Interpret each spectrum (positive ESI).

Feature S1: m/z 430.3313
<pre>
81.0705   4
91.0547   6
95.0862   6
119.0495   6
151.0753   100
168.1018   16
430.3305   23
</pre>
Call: C27H44NO3+; most likely C27H43NO3 as [M+H]+. No structure assigned. (p = 0.96). CE 27.5.
Peaks: m/z 430.3305 C27H44NO3+ precursor; m/z 168.1018 C9H14NO2+; m/z 151.0753 C9H11O2+; m/z 119.0495 C8H7O+; m/z 95.0862 C7H11+; m/z 91.0547 C7H7+; m/z 81.0705 C6H9+

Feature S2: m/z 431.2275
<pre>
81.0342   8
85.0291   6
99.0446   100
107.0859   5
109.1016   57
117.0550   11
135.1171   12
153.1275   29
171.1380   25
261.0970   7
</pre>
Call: Composition C21H35O9+; not identified further. (p = 0.98). CE 27.5.
Peaks: m/z 261.0970 C11H17O7+; m/z 171.1380 C10H19O2+; m/z 153.1275 C10H17O+; m/z 135.1171 C10H15+; m/z 117.0550 C5H9O3+; m/z 109.1016 C8H13+; m/z 107.0859 C8H11+; m/z 99.0446 C5H7O2+; m/z 85.0291 C4H5O2+; m/z 81.0342 C5H5O+

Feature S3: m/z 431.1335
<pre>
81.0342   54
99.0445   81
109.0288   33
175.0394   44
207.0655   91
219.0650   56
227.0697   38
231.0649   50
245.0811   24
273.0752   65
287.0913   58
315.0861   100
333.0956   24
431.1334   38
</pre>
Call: Best ion formula, uncertain: C22H23O9+. (p = 0.89). CE 27.5.
Peaks: m/z 431.1334 C22H23O9+ precursor; m/z 315.0861 C17H15O6+; m/z 287.0913 C16H15O5+; m/z 273.0752 C15H13O5+; m/z 245.0811 C14H13O4+; m/z 231.0649 C13H11O4+; m/z 227.0697 C14H11O3+; m/z 219.0650 C12H11O4+; m/z 207.0655 C11H11O4+; m/z 175.0394 C10H7O3+; m/z 109.0288 C6H5O2+; m/z 99.0445 C5H7O2+; m/z 81.0342 C5H5O+

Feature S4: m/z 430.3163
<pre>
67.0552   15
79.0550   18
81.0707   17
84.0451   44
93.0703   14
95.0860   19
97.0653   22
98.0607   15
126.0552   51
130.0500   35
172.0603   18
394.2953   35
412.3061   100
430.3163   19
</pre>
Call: C23H44NO6+; most likely C23H43NO6 as [M+H]+. No structure assigned. (p = 0.95). CE 27.5.
Peaks: m/z 430.3163 C23H44NO6+ precursor; m/z 412.3061 C23H42NO5+; m/z 394.2953 C23H40NO4+; m/z 172.0603 C7H10NO4+; m/z 130.0500 C5H8NO3+; m/z 126.0552 C6H8NO2+; m/z 98.0607 C5H8NO+; m/z 97.0653 C6H9O+; m/z 95.0860 C7H11+; m/z 93.0703 C7H9+; m/z 84.0451 C4H6NO+; m/z 81.0707 C6H9+; m/z 79.0550 C6H7+; m/z 67.0552 C5H7+

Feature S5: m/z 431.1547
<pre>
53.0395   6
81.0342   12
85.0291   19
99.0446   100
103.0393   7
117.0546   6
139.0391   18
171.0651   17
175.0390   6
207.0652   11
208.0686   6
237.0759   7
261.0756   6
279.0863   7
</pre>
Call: C19H27O11+; most likely C19H26O11 as [M+H]+. No structure assigned. (p = 0.98). CE 27.5.
Peaks: m/z 279.0863 C14H15O6+; m/z 237.0759 C12H13O5+; m/z 207.0652 C11H11O4+; m/z 175.0390 C10H7O3+; m/z 171.0651 C8H11O4+; m/z 139.0391 C7H7O3+; m/z 117.0546 C5H9O3+; m/z 103.0393 C4H7O3+; m/z 99.0446 C5H7O2+; m/z 85.0291 C4H5O2+; m/z 81.0342 C5H5O+; m/z 53.0395 C4H5+

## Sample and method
Study organism: Coptis chinensis
Acquired on: Q Exactive
Dataset: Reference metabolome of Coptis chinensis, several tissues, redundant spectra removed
